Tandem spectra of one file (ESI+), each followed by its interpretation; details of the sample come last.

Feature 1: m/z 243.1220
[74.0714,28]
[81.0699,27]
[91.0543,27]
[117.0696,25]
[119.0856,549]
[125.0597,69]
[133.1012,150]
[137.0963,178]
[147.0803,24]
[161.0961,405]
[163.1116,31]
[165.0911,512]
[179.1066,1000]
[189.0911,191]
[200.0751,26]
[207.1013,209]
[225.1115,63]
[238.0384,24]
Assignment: Likely formula C12H18O5 ([M+H]+, ion C12H19O5+). Estimated probability 0.88. Retention time: 206 s.

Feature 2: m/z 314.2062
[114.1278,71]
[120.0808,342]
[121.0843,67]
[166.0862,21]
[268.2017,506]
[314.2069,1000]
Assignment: Best ion formula, uncertain: C15H28N3O4+. Estimated probability 0.77. Retention time: 208 s.

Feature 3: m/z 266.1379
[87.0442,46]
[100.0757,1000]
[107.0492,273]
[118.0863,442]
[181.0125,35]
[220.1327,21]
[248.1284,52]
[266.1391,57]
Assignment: Ion formula C14H20NO4+; adduct and structure open. Estimated probability 1.00. Retention time: 210 s.

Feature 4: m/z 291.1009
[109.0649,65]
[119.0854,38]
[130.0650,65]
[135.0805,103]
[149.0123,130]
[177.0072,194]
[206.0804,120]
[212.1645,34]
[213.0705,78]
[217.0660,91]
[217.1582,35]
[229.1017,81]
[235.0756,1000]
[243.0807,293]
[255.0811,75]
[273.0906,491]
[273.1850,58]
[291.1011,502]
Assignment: Main product ions: 273.0906 C19H13O2+, 235.0756 C16H11O2+. Precursor ion composition C19H15O3+; no structure assigned. Retention time: 210 s.

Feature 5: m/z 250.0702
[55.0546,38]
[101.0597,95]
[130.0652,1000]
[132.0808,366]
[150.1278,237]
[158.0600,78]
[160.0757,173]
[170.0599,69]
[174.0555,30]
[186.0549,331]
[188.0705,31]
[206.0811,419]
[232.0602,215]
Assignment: Fragment formulas: 206.0811 C11H12NO3+, 132.0808 C9H10N+, 130.0652 C9H8N+. Likely formula C12H11NO5 ([M+H]+, ion C12H12NO5+). Estimated probability 0.98. Retention time: 211 s.
Chance of each structure for C12H11NO5 [M+H]+: 0.45 2-hydroxy-2-(1H-indol-3-ylmethyl)propanedioic acid, O=C(O)C(O)(Cc1c[nH]c2ccccc12)C(=O)O | 0.08 3-(3-formyl-1H-indol-4-yl)-2,3-dihydroxypropanoic acid, O=Cc1c[nH]c2cccc(C(O)C(O)C(=O)O)c12 | 0.04 2-hydroxy-3-(1H-indol-2-yl)butanedioic acid, O=C(O)C(O)C(C(=O)O)c1cc2ccccc2[nH]1 | 0.43 other

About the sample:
Species: Pan troglodytes
Instrument: Q Exactive
Material: feces
Extract: 50% methanol
Method: LC-MS/MS, Q Exactive, DDA
Data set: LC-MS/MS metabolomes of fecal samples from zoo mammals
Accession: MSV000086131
